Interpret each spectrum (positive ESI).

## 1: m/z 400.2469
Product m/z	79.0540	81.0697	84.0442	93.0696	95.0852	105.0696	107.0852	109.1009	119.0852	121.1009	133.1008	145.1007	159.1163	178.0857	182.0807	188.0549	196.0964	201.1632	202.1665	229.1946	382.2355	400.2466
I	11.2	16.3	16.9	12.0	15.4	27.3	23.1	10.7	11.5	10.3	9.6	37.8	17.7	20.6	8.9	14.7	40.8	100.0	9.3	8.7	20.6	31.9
ann	C6H7+	C6H9+	C4H6NO+	C7H9+	C7H11+	C8H9+	C8H11+	C8H13+	C9H11+	C9H13+	C10H13+	C11H13+	C12H15+	C10H12NO2+	C9H12NO3+	-	C10H14NO3+	C15H21+	-	-	C24H32NO3+ (H2O lost)	precursor
Assignment: Formula C24H33NO4, ion [M+H]+. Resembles Altersetin (N1=C(O)C(=C(O)C2(C)C(C=CC=CC)C=CC3CC(C)CCC32)C(=O)C1C(C)O) but not peak for peak; possibly an isomer. The isomer CC=CC=CC1C=CC2CC(C)CCC2C1(C)C(=O)c1c(O)[nH]c(C(C)O)c1O fits about as well. Elutes at 6.2 min.

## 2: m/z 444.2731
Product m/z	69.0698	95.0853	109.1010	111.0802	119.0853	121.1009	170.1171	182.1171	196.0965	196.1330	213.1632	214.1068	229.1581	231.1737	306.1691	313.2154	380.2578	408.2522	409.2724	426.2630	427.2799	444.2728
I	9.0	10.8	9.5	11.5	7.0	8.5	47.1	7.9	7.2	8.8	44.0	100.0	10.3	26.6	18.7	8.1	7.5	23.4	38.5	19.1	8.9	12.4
ann	C5H9+	C7H11+	C8H13+	C7H11O+	C9H11+	C9H13+	C9H16NO2+	C10H16NO2+	C10H14NO3+	C11H18NO2+	C16H21+	C10H16NO4+	C16H21O+	C16H23O+	C17H24NO4+	C21H29O2+	C25H34NO2+ (CH2O2 + H2O lost)	C26H34NO3+ (2 H2O lost)	-	C26H36NO4+ (H2O lost)	-	precursor
Assignment: Ion formula C26H38NO5+; adduct and structure open. Confidence 1.00. Elutes at 6.1 min.

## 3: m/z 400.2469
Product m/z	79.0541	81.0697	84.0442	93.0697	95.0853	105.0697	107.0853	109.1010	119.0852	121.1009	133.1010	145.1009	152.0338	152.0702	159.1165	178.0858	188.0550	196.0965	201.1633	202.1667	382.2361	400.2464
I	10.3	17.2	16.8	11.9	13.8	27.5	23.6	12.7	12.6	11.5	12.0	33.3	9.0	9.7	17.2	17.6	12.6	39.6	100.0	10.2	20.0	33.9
ann	C6H7+	C6H9+	C4H6NO+	C7H9+	C7H11+	C8H9+	C8H11+	C8H13+	C9H11+	C9H13+	C10H13+	C11H13+	C7H6NO3+	C8H10NO2+	C12H15+	C10H12NO2+	-	C10H14NO3+	C15H21+	-	C24H32NO3+ (H2O lost)	precursor
Assignment: C24H33NO4, [M+H]+: Altersetin or an isomer (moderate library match). C12C=CC(C=CC=CC)C(C)(C(O)=C3C(=O)C(C(C)O)N=C3O)C1CCC(C)C2 Alternative with the same formula: CC=CC=CC1C=CC2CC(C)CCC2C1(C)C(=O)c1c(O)[nH]c(C(C)O)c1O. Elutes at 6.0 min.

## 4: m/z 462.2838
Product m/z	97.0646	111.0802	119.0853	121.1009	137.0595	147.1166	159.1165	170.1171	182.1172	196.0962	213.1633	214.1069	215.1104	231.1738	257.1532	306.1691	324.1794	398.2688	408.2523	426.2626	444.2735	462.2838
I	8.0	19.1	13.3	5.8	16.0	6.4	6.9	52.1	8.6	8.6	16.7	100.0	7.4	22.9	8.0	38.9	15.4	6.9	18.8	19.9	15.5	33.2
ann	C6H9O+	C7H11O+	C9H11+	C9H13+	C8H9O2+	C11H15+	C12H15+	C9H16NO2+	C10H16NO2+	C10H14NO3+	C16H21+	C10H16NO4+	-	C16H23O+	C17H21O2+	C17H24NO4+	C17H26NO5+	C25H36NO3+ (CH2O2 + H2O lost)	C26H34NO3+ (3 H2O lost)	C26H36NO4+ (2 H2O lost)	C26H38NO5+ (H2O lost)	precursor
Assignment: Ion formula C26H40NO6+; adduct and structure open. Confidence 1.00. Elutes at 5.9 min.

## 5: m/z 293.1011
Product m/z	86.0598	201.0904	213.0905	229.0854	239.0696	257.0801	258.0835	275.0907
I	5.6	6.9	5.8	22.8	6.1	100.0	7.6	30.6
ann	-	C13H13O2+ (C2H4O4 lost)	C14H13O2+ (CH4O4 lost)	C14H13O3+ (CH2O2 + H2O lost)	C15H11O3+ (3 H2O lost)	C15H13O4+ (2 H2O lost)	-	C15H15O5+ (H2O lost)
Assignment: Tentative: Altenuene (C15H16O6, [M+H]+), COc1cc(O)c2c(c1)C1=CC(O)C(O)CC1(C)OC2=O, or a close isomer. Elutes at 6.1 min.

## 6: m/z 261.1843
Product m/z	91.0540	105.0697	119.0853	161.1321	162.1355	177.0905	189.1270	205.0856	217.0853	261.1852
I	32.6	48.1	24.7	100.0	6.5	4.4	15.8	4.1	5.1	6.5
ann	C7H7+	C8H9+	C9H11+	C12H17+	-	C11H13O2+ (C6H12 lost)	C13H17O+ (C4H8O lost)	-	-	precursor
Assignment: Ion formula C17H25O2+; adduct and structure open. Class: Prenol lipids. Confidence 1.00. Elutes at 6.0 min.

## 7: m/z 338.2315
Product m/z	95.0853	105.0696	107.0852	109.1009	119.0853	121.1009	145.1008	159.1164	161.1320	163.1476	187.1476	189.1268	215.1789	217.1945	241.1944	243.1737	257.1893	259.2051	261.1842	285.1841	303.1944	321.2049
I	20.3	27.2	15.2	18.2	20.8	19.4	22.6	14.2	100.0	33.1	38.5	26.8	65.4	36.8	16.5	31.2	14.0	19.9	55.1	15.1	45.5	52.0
ann	C7H11+	C8H9+	C8H11+	C8H13+	C9H11+	C9H13+	C11H13+	C12H15+	C12H17+	C12H19+	C14H19+	C13H17O+	C16H23+	C16H25+	C18H25+ (CH7NO4 lost)	C17H23O+ (C2H9NO3 lost)	C18H25O+ (CH7NO3 lost)	C18H27O+ (CH5NO3 lost)	C17H25O2+ (C2H7NO2 lost)	C19H25O2+ (2 H2O + NH3 lost)	C19H27O3+ (H2O + NH3 lost)	C19H29O4+ (NH3 lost)
Assignment: C19H32NO4+; most likely C19H28O4 as [M+NH4]+. No structure assigned. Confidence 0.98. Elutes at 6.3 min.

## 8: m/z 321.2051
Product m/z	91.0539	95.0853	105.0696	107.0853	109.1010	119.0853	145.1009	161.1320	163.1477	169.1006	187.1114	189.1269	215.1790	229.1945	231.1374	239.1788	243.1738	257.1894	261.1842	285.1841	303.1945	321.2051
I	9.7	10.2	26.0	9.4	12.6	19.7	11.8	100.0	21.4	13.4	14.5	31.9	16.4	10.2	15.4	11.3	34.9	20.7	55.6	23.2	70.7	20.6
ann	C7H7+	C7H11+	C8H9+	C8H11+	C8H13+	C9H11+	C11H13+	C12H17+	C12H19+	C13H13+	C13H15O+	C13H17O+	C16H23+	C17H25+ (C2H4O4 lost)	C15H19O2+ (C4H10O2 lost)	C18H23+ (CH6O4 lost)	C17H23O+ (C2H6O3 lost)	C18H25O+ (CH2O2 + H2O lost)	C17H25O2+ (C2H4O2 lost)	C19H25O2+ (2 H2O lost)	C19H27O3+ (H2O lost)	precursor
Assignment: Ion formula C19H29O4+; adduct and structure open. Confidence 1.00. Elutes at 6.2 min.

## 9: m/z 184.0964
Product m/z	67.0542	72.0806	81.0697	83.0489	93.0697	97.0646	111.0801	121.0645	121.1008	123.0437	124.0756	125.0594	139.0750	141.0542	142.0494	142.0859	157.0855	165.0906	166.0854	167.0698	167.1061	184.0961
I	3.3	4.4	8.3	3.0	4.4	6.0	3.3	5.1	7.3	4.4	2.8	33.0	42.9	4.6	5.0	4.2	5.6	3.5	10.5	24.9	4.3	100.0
ann	C5H7+	C4H10N+	C6H9+	C5H7O+	C7H9+ (C2H5NO3 lost)	C6H9O+ (C3H5NO2 lost)	C7H11O+ (C2H3NO2 lost)	C8H9O+ (CH5NO2 lost)	-	C7H7O2+ (C2H7NO lost)	C7H10NO+ (C2H4O2 lost)	C7H9O2+ (C2H5NO lost)	C8H11O2+ (CH3NO lost)	C7H9O3+ (C2H5N lost)	C6H8NO3+ (C3H6 lost)	C7H12NO2+ (C2H2O lost)	C8H13O3+ (HCN lost)	-	C9H12NO2+ (H2O lost)	C9H11O3+ (NH3 lost)	-	precursor
Assignment: C9H14NO3+; most likely C9H13NO3 as [M+H]+. No structure assigned. Confidence 0.93. Elutes at 6.1 min.
Ranked candidates for C9H13NO3 [M+H]+: 0.10 3-Aipta, CC(=O)C1=C(O)C(C(C)C)NC1=O | 0.90 something else

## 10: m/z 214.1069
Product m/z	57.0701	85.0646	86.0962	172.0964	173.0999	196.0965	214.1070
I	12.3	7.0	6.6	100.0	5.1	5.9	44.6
ann	C4H9+	C5H9O+	C5H12N+	C8H14NO3+ (C2H2O lost)	-	C10H14NO3+ (H2O lost)	precursor
Assignment: Ion formula C10H16NO4+; adduct and structure open. Confidence 1.00. Elutes at 6.0 min.

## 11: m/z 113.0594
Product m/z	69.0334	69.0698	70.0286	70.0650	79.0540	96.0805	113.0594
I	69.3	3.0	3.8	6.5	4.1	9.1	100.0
ann	C4H5O+ (C2H4O lost)	C5H9+ (CO2 lost)	-	-	-	-	precursor
Assignment: Ion formula C6H9O2+; adduct and structure open. Confidence 1.00. Elutes at 6.1 min.
Ranked candidates for C6H10O3 [M+H-H2O]+: 0.39 (Hydroxyethyl)methacrylate, C=C(C)C(=O)OCCO | 0.61 something else

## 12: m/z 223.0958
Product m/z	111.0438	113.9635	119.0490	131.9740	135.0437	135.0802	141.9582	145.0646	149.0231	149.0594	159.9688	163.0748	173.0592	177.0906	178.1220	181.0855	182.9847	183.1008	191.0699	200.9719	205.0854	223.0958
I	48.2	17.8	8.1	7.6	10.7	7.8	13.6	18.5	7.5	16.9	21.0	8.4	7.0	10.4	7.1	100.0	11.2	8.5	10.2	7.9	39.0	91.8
ann	C6H7O2+	-	C8H7O+	-	C8H7O2+ (C4H8O2 lost)	C9H11O+ (C3H4O3 lost)	-	C10H9O+ (C2H6O3 lost)	C8H5O3+ (C4H10O lost)	C9H9O2+ (C3H6O2 lost)	-	C10H11O2+ (C2H4O2 lost)	C11H9O2+ (CH6O2 lost)	C11H13O2+ (CH2O2 lost)	-	C10H13O3+ (C2H2O lost)	-	-	C11H11O3+ (CH4O lost)	-	C12H13O3+ (H2O lost)	precursor
Assignment: C12H15O4+; most likely C12H14O4 as [M+H]+. No structure assigned. Confidence 0.89. Elutes at 6.2 min.

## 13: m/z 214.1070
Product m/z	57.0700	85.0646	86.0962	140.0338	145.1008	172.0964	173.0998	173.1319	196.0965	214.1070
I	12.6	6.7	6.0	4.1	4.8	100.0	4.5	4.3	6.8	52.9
ann	C4H9+	C5H9O+	C5H12N+	C6H6NO3+ (C4H10O lost)	-	C8H14NO3+ (C2H2O lost)	-	-	C10H14NO3+ (H2O lost)	precursor
Assignment: Ion formula C10H16NO4+; adduct and structure open. Confidence 1.00. Elutes at 6.2 min.

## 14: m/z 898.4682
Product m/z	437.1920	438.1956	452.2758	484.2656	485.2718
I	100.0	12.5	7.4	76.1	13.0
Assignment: Unassigned. Elutes at 6.0 min.

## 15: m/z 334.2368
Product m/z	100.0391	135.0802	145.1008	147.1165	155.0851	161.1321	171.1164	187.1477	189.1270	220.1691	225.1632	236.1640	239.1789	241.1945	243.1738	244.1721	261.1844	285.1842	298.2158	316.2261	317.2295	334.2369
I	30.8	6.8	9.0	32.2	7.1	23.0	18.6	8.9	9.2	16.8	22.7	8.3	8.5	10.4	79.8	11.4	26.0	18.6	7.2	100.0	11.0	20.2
ann	C4H6NO2+	C9H11O+	C11H13+	C11H15+	C12H11+	C12H17+	C13H15+	C14H19+	C13H17O+	C14H22NO+	C17H21+	C14H22NO2+ (C6H10O lost)	C18H23+ (C2H9NO3 lost)	C18H25+ (C2H7NO3 lost)	C17H23O+ (C3H9NO2 lost)	-	C17H25O2+ (C3H7NO lost)	C19H25O2+ (CH7NO lost)	C20H28NO+ (2 H2O lost)	C20H30NO2+ (H2O lost)	-	precursor
Assignment: Ion formula C20H32NO3+; adduct and structure open. Confidence 0.99. Elutes at 5.9 min.

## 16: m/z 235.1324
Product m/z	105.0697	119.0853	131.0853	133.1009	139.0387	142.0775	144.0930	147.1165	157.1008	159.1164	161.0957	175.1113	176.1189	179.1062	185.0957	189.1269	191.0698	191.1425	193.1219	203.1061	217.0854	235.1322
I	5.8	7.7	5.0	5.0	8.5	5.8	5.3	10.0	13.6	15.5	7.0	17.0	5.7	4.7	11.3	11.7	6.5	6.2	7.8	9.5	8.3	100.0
ann	C8H9+	C9H11+	C10H11+	C10H13+	C7H7O3+ (C7H12 lost)	C11H10+•	C11H12+•	C11H15+ (C3H4O3 lost)	C12H13+ (C2H6O3 lost)	C12H15+ (C2H4O3 lost)	C11H13O+ (C3H6O2 lost)	C12H15O+ (C2H4O2 lost)	C12H16O+•	C11H15O2+ (C3H4O lost)	C13H13O+ (CH6O2 lost)	C13H17O+ (CH2O2 lost)	C11H11O3+ (C3H8 lost)	C13H19O+ (CO2 lost)	C12H17O2+ (C2H2O lost)	C13H15O2+ (CH4O lost)	-	precursor
Assignment: Ion formula C14H19O3+; adduct and structure open. Confidence 1.00. Elutes at 5.9 min.

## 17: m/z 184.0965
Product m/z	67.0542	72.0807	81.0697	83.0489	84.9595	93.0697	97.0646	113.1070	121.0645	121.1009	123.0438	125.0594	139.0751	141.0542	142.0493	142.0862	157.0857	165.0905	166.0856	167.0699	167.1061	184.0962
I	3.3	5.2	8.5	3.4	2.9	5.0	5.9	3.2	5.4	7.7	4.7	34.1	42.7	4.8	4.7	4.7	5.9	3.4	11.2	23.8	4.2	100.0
ann	C5H7+	C4H10N+	C6H9+	C5H7O+	-	C7H9+ (C2H5NO3 lost)	C6H9O+ (C3H5NO2 lost)	-	C8H9O+ (CH5NO2 lost)	-	C7H7O2+ (C2H7NO lost)	C7H9O2+ (C2H5NO lost)	C8H11O2+ (CH3NO lost)	C7H9O3+ (C2H5N lost)	C6H8NO3+ (C3H6 lost)	C7H12NO2+ (C2H2O lost)	C8H13O3+ (HCN lost)	-	C9H12NO2+ (H2O lost)	C9H11O3+ (NH3 lost)	-	precursor
Assignment: C9H14NO3+; most likely C9H13NO3 as [M+H]+. No structure assigned. Confidence 0.93. Elutes at 5.9 min.
Ranked candidates for C9H13NO3 [M+H]+: 0.20 3-Aipta, CC(=O)C1=C(O)C(C(C)C)NC1=O | 0.80 something else

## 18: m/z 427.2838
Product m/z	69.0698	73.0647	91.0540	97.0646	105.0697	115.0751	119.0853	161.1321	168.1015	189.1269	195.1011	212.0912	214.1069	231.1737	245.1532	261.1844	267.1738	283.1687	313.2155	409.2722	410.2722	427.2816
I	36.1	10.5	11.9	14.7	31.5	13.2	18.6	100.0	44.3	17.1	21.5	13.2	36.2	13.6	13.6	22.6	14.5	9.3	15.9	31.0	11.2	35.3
ann	C5H9+	C4H9O+	C7H7+	C6H9O+	C8H9+	C6H11O2+	C9H11+	C12H17+	-	C13H17O+	C11H15O3+	-	-	C16H23O+	C16H21O2+	C17H25O2+	C19H23O+	C19H23O2+	C21H29O2+	C27H37O3+ (H2O lost)	-	precursor
Assignment: Ion formula C27H39O4+; adduct and structure open. Confidence 0.96. Elutes at 5.9 min.

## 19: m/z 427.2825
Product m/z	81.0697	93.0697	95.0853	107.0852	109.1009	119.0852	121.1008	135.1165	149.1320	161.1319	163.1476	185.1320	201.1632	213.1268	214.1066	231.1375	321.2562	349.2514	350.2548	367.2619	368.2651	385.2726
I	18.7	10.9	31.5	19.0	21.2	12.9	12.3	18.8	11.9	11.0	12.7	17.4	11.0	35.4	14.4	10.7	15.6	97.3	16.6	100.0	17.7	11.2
ann	C6H9+	C7H9+	C7H11+	C8H11+	C8H13+	C9H11+	C9H13+	C10H15+	C11H17+	C12H17+	C12H19+	C14H17+	C15H21+	C15H17O+	-	C15H19O2+	C24H33+	C25H33O+ (C2H6O3 lost)	-	C25H35O2+ (C2H4O2 lost)	-	C25H37O3+ (C2H2O lost)
Assignment: Ion formula C27H39O4+; adduct and structure open. Confidence 0.99. Elutes at 6.2 min.

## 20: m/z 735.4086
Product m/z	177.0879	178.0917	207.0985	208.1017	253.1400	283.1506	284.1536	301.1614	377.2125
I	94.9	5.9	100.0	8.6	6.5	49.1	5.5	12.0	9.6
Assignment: No confident match or formula. Elutes at 5.9 min.

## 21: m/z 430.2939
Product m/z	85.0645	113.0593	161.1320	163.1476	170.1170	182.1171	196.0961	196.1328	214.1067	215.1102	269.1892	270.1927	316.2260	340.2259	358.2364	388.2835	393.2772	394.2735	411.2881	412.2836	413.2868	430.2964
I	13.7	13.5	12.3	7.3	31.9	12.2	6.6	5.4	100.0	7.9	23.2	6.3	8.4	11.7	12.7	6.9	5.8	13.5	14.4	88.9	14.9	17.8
ann	-	-	C12H17+	C12H19+	C9H16NO2+	C10H16NO2+	C10H14NO3+	C11H18NO2+	C10H16NO4+	-	-	-	C20H30NO2+	C22H30NO2+ (C4H10O2 lost)	C22H32NO3+ (C4H8O lost)	C24H38NO3+ (C2H2O lost)	-	C26H36NO2+ (2 H2O lost)	-	C26H38NO3+ (H2O lost)	-	precursor
Assignment: Level 3: C26H39NO4 | [M+H]+ | CCC(C)c1c(O)c(C(=O)C2C3C(C)CC(C)CC3C=CC2C2(C)OC2C)c(O)n1C or isomer. Elutes at 6.1 min.

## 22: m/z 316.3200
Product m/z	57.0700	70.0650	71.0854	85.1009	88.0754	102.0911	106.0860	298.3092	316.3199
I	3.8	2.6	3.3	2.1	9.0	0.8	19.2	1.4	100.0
ann	C4H9+	-	C5H11+	C6H13+	-	-	-	C19H40NO+ (H2O lost)	precursor
Assignment: Ion formula C19H42NO2+; adduct and structure open. Confidence 1.00. Elutes at 6.2 min.

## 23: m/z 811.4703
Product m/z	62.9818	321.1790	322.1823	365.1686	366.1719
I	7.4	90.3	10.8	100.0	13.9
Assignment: Not annotated. Elutes at 6.1 min.

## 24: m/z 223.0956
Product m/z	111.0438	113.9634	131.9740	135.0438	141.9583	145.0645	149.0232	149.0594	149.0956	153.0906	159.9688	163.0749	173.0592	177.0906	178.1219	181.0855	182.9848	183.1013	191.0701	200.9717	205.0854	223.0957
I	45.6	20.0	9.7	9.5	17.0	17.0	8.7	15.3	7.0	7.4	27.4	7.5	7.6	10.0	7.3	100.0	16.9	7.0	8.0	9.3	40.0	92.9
ann	C6H7O2+	-	-	C8H7O2+ (C4H8O2 lost)	-	C10H9O+ (C2H6O3 lost)	C8H5O3+ (C4H10O lost)	C9H9O2+ (C3H6O2 lost)	C10H13O+ (C2H2O3 lost)	C9H13O2+ (C3H2O2 lost)	-	C10H11O2+ (C2H4O2 lost)	C11H9O2+ (CH6O2 lost)	C11H13O2+ (CH2O2 lost)	-	C10H13O3+ (C2H2O lost)	-	-	C11H11O3+ (CH4O lost)	-	C12H13O3+ (H2O lost)	precursor
Assignment: C12H15O4+; most likely C12H14O4 as [M+H]+. No structure assigned. Confidence 0.89. Elutes at 5.9 min.

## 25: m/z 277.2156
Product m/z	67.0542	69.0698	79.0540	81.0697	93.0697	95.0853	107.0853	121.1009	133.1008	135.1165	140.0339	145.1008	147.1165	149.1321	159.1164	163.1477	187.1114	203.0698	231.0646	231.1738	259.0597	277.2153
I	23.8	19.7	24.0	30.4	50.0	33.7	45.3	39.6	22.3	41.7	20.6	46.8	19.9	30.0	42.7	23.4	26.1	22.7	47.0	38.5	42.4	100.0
ann	C5H7+	C5H9+	C6H7+	C6H9+	C7H9+	C7H11+	C8H11+	C9H13+	C10H13+	C10H15+	-	C11H13+	C11H15+	C11H17+	C12H15+	C12H19+	-	-	-	C16H23O+ (C2H6O lost)	-	precursor
Assignment: Ion formula C18H29O2+; adduct and structure open. Possibly formed in the source. Confidence 1.00. Elutes at 6.0 min.

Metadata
Sample origin: Alternaria
MS platform: Q Exactive
Study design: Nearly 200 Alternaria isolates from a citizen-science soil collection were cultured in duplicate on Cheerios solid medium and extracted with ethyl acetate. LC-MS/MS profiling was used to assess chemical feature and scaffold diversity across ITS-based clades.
Sample metadata: extract: ethyl acetate; material: fungal culture extract; time: 3 weeks; method: C18 reverse phase, positive ESI, Q Exactive
Data set: Chemical and Genetic Fungal Diversity
